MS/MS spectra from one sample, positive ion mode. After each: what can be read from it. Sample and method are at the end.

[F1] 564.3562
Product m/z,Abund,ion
87.044,11,C4H7O2+
89.059,100,C4H9O2+ from *CCOCCO
131.069,5,C6H11O3+
133.085,64,C6H13O3+ from *CCOCCOCCO
175.096,3,C8H15O4+
177.111,21,C8H17O4+ from *CCOCCOCCOCCO
221.137,5,C10H21O5+ from *CCOCCOCCOCCOCCO
265.163,2,C12H25O6+ from *CCOCCOCCOCCOCCOCCO
309.190,2,
547.329,13,C24H51O13+ loss of NH3
Annotation: Neutral formula C24H50O13 ([M+NH4]+); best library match dodecaethylene glycol, SMILES OCCOCCOCCOCCOCCOCCOCCOCCOCCOCCOCCOCCO. Belongs to Organic oxygen compounds / Organooxygen compounds. Retention time: 4.2 min.

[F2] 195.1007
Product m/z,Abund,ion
85.028,27,C4H5O2+
93.069,12,C7H9+
107.085,16,C8H11+ loss of C3H4O3
121.064,8,C8H9O+ loss of C3H6O2
121.101,7,C9H13+ loss of C2H2O3
131.085,7,C10H11+ loss of CH2O2 + H2O
135.080,36,C9H11O+ loss of C2H4O2
136.075,8,
149.095,51,C10H13O+ loss of CH2O2
154.049,21,
163.074,6,C10H11O2+ loss of CH4O
177.090,30,C11H13O2+ loss of H2O
181.060,11,
195.101,100,C11H15O3+ (precursor)
Annotation: Ion formula C11H15O3+; adduct and structure open. Confidence 1.00. Retention time: 4.2 min.

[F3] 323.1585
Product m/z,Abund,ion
84.044,11,C4H6NO+
116.070,23,C5H10NO2+
120.080,86,C8H10N+
144.065,32,C6H10NO3+
158.081,7,C7H12NO3+
159.064,5,C7H11O4+
176.091,100,C7H14NO4+
182.080,3,
186.090,4,
263.137,8,C14H19N2O3+ loss of C2H4O2
291.133,9,C15H19N2O4+ loss of CH4O
305.145,4,
306.133,2,
323.159,36,C16H23N2O5+ (precursor)
Annotation: Likely formula C16H22N2O5 ([M+H]+, ion C16H23N2O5+). Likely class: Carboxylic acids and derivatives. Confidence 1.00. Retention time: 4.1 min.
Chance of each structure for C16H22N2O5 [M+H]+: 52% COC(=O)CCC(NC(=O)C(N)Cc1ccccc1)C(=O)OC; 48% something else

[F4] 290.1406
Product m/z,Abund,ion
99.044,100,C5H7O2+
231.067,5,C10H15O4S+ loss of C3H9N
255.121,5,
258.131,2,
272.127,2,
290.141,33,C13H24NO4S+ (precursor)
Annotation: Ion formula C13H24NO4S+; adduct and structure open. Confidence 0.95. Retention time: 4.1 min.

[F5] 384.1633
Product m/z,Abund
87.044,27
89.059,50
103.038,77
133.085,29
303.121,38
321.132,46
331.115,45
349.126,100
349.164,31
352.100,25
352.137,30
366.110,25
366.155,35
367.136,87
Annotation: Not annotated. Retention time: 4.1 min.

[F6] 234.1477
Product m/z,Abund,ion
81.069,2,C6H9+
109.064,2,C7H9O+
121.064,3,C8H9O+
127.075,7,C7H11O2+
139.075,4,C8H11O2+ loss of C6H9N
160.111,5,C11H14N+ loss of C3H6O2
167.069,6,
174.053,2,
199.095,3,
202.122,13,C13H16NO+ loss of CH4O
216.101,2,
216.135,2,
219.124,2,C13H17NO2+•
234.148,100,C14H20NO2+ (precursor)
Annotation: Ion formula C14H20NO2+; adduct and structure open. Confidence 0.99. Retention time: 4.1 min.

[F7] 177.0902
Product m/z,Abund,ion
83.049,8,C5H7O+ loss of C6H6O
91.054,5,C7H7+ loss of C4H6O2
93.069,6,C7H9+ loss of C4H4O2
95.049,34,C6H7O+ loss of C5H6O
105.069,6,C8H9+ loss of C3H4O2
107.085,9,C8H11+ loss of C3H2O2
117.069,18,C9H9+ loss of C2H4O2
121.100,4,C9H13+ loss of C2O2
131.085,28,C10H11+ loss of CH2O2
135.080,8,C9H11O+ loss of C2H2O
149.059,4,C9H9O2+ loss of C2H4
149.095,15,C10H13O+ loss of CO
159.080,53,C11H11O+ loss of H2O
177.090,100,C11H13O2+ (precursor)
Annotation: Ion formula C11H13O2+; adduct and structure open. Confidence 1.00. Retention time: 4.2 min.

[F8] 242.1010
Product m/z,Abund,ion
121.064,5,C8H9O+
124.075,7,C7H10NO+
153.090,8,C9H13O2+ loss of C2H3NO3
164.069,9,C9H10NO2+ loss of C2H6O3
164.106,6,C10H14NO+ loss of CH2O4
175.038,8,C10H7O3+ loss of CH9NO2
182.079,8,C9H12NO3+ loss of C2H4O2
182.116,4,
192.064,7,C10H10NO3+ loss of CH6O2
210.075,34,C10H12NO4+ loss of CH4O
210.108,4,
224.090,14,C11H14NO4+ loss of H2O
224.125,5,
242.100,100,C11H16NO5+ (precursor)
Annotation: Ion formula C11H16NO5+; adduct and structure open. Confidence 1.00. Retention time: 4.1 min.

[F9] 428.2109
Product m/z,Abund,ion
85.028,12,C4H5O2+
87.044,22,C4H7O2+
97.064,9,C6H9O+
99.044,33,C5H7O2+
101.059,100,C5H9O2+
125.059,15,C7H9O2+
129.090,24,C7H13O2+
143.070,17,C7H11O3+
157.085,16,C8H13O3+
173.044,27,C7H9O5+
175.096,22,C8H15O4+
375.144,8,
393.114,10,
393.153,15,
Annotation: Likely formula C17H30O11 ([M+NH4]+, ion C17H34NO11+). Confidence 0.92. Retention time: 4.1 min.

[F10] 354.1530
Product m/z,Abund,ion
262.107,28,C14H16NO4+ loss of C3H8O3
273.111,37,C16H17O4+ loss of CH7NO3
276.122,32,C15H18NO4+ loss of C2H6O3
291.121,45,C16H19O5+ loss of CH5NO2
294.134,30,
304.117,30,C16H18NO5+ loss of CH6O2
319.116,52,C17H19O6+ loss of H2O + NH3
319.152,37,
322.127,70,C16H20NO6+ loss of CH4O
336.143,58,
336.211,33,
337.127,80,C17H21O7+ loss of NH3
337.164,31,
354.153,100,C17H24NO7+ (precursor)
Annotation: Ion formula C17H24NO7+; adduct and structure open. Confidence 0.91. Retention time: 4.2 min.

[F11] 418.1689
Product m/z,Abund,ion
86.096,37,
211.143,38,
229.154,51,
277.106,47,C15H17O5+
305.101,62,C16H17O6+
319.117,29,C17H19O6+ loss of CH9NO4
323.111,64,C16H19O7+ loss of C2H9NO3
333.095,42,C17H17O7+ loss of CH11NO3
337.126,53,C17H21O7+ loss of CH7NO3
351.104,52,
355.136,36,C17H23O8+ loss of CH5NO2
365.121,84,C18H21O8+ loss of 2 H2O + NH3
369.116,33,C17H21O9+ loss of CH7NO
383.131,100,C18H23O9+ loss of H2O + NH3
Annotation: Ion formula C18H28NO10+; adduct and structure open. Confidence 0.98. Retention time: 4.1 min.

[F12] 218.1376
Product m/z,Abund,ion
71.049,2,
95.085,7,C7H11+
97.064,21,C6H9O+
113.095,11,C7H13O+
115.075,4,C6H11O2+
143.070,5,C7H11O3+ loss of C3H9NO
155.106,100,C9H15O2+ loss of CH5NO2
199.953,3,
200.947,22,
201.111,13,C10H17O4+ loss of NH3
Annotation: Ion formula C10H20NO4+; adduct and structure open. Confidence 1.00. Retention time: 4.1 min.

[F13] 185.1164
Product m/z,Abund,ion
93.069,31,C7H9+ loss of C3H8O3
95.049,100,C6H7O+ loss of C4H10O2
99.044,38,C5H7O2+ loss of C5H10O
109.064,97,C7H9O+ loss of C3H8O2
111.043,40,C6H7O2+ loss of C4H10O
111.080,19,C7H11O+ loss of C3H6O2
125.059,29,C7H9O2+ loss of C3H8O
125.095,61,C8H13O+ loss of C2H4O2
139.075,43,C8H11O2+ loss of C2H6O
153.054,19,
153.090,29,C9H13O2+ loss of CH4O
167.069,18,
167.106,19,C10H15O2+ loss of H2O
185.116,17,C10H17O3+ (precursor)
Annotation: Likely formula C10H16O3 ([M+H]+, ion C10H17O3+). Confidence 0.90. Retention time: 4.2 min.

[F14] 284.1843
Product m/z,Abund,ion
81.069,4,C6H9+
93.069,3,
109.064,4,
110.096,5,C7H12N+
111.080,9,C7H11O+
138.091,6,C8H12NO+
155.093,4,
174.127,4,C12H16N+
192.137,4,
208.132,4,
234.147,4,C14H20NO2+ loss of CH6O2
248.163,12,C15H22NO2+ loss of 2 H2O
266.174,100,C15H24NO3+ loss of H2O
284.185,51,C15H26NO4+ (precursor)
Annotation: Ion formula C15H26NO4+; adduct and structure open. Confidence 1.00. Retention time: 4.2 min.

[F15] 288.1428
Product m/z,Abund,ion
111.043,44,C6H7O2+
112.111,8,
175.074,13,C11H11O2+
179.069,17,C10H11O3+
193.085,20,C11H13O3+ loss of C2H9NO3
203.069,8,C12H11O3+ loss of CH11NO3
207.100,8,C12H15O3+ loss of CH7NO3
211.095,19,C11H15O4+ loss of C2H7NO2
221.079,14,C12H13O4+ loss of CH9NO2
235.096,8,C13H15O4+ loss of 2 H2O + NH3
239.090,100,C12H15O5+ loss of CH7NO
253.106,20,C13H17O5+ loss of H2O + NH3
256.116,11,C12H18NO5+ loss of CH4O
271.116,20,C13H19O6+ loss of NH3
Annotation: Ion formula C13H22NO6+; adduct and structure open. Confidence 1.00. Retention time: 4.1 min.

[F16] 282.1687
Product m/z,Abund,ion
59.049,11,C3H7O+
93.069,10,C7H9+
121.064,33,C8H9O+
127.075,16,C7H11O2+
139.075,9,C8H11O2+
163.074,7,C10H11O2+
219.137,19,C14H19O2+ loss of CH5NO2
222.111,12,C12H16NO3+ loss of C3H8O
236.127,9,C13H18NO3+ loss of C2H6O
247.131,12,C15H19O3+ loss of H2O + NH3
250.105,18,
264.122,15,
265.142,100,C15H21O4+ loss of NH3
282.170,44,C15H24NO4+ (precursor)
Annotation: Ion formula C15H24NO4+; adduct and structure open. Confidence 1.00. Retention time: 4.1 min.

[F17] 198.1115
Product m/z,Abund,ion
95.085,9,C7H11+
120.080,12,C8H10N+ loss of C2H6O3
121.064,10,C8H9O+ loss of C2H7NO2
123.080,11,C8H11O+ loss of C2H5NO2
124.075,85,C7H10NO+ loss of C3H6O2
138.063,5,
138.091,36,C8H12NO+ loss of C2H4O2
148.075,10,C9H10NO+ loss of CH6O2
149.059,7,C9H9O2+ loss of CH7NO
152.078,8,
166.085,100,C9H12NO2+ loss of CH4O
180.101,15,C10H14NO2+ loss of H2O
181.085,5,C10H13O3+ loss of NH3
198.111,80,C10H16NO3+ (precursor)
Annotation: Ion formula C10H16NO3+; adduct and structure open. Confidence 1.00. Retention time: 4.1 min.

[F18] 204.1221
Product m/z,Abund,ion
81.069,11,C6H9+
93.069,3,
99.080,5,C6H11O+
109.064,29,C7H9O+ loss of C2H9NO3
113.059,2,
127.075,24,C7H11O2+ loss of C2H7NO2
137.059,97,C8H9O2+ loss of CH9NO2
141.090,100,C8H13O2+ loss of CH5NO2
155.069,6,C8H11O3+ loss of CH7NO
169.085,36,C9H13O3+ loss of H2O + NH3
173.080,8,C8H13O4+ loss of CH5N
187.096,65,C9H15O4+ loss of NH3
204.120,8,C9H18NO4+ (precursor)
Annotation: Ion formula C9H18NO4+; adduct and structure open. Confidence 1.00. Retention time: 4.1 min.

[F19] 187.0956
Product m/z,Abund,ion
81.069,50,C6H9+
85.064,7,C5H9O+
93.069,9,C7H9+ loss of C2H6O4
99.080,20,C6H11O+ loss of C3H4O3
109.064,88,C7H9O+ loss of C2H6O3
111.080,5,C7H11O+ loss of C2H4O3
113.059,14,C6H9O2+ loss of C3H6O2
125.095,6,C8H13O+ loss of CH2O3
127.075,56,C7H11O2+ loss of C2H4O2
137.059,100,C8H9O2+ loss of CH6O2
141.090,94,C8H13O2+ loss of CH2O2
155.069,9,C8H11O3+ loss of CH4O
169.085,16,C9H13O3+ loss of H2O
173.080,4,
Annotation: Ion formula C9H15O4+; adduct and structure open. Confidence 1.00. May be an in-source fragment of F18. Retention time: 4.1 min.

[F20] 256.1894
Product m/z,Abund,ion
81.070,2,C6H9+
95.085,2,C7H11+
98.096,1,C6H12N+
100.075,25,C5H10NO+
123.080,1,C8H11O+
136.075,1,C8H10NO+
138.127,11,C9H16N+
180.101,1,
182.080,5,
196.096,6,
210.111,2,
224.090,4,
238.179,4,C14H24NO2+ loss of H2O
256.189,100,C14H26NO3+ (precursor)
Annotation: Ion formula C14H26NO3+; adduct and structure open. Confidence 0.99. Retention time: 4.1 min.

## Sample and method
Source given for the study: environmental samples
Preparation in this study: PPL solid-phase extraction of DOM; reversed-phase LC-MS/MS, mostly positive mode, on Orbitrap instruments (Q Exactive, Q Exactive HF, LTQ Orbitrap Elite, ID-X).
Material: algae extract 5% in marine DOM
Extract: PPL solid-phase extraction
Method: laboratory 30
Data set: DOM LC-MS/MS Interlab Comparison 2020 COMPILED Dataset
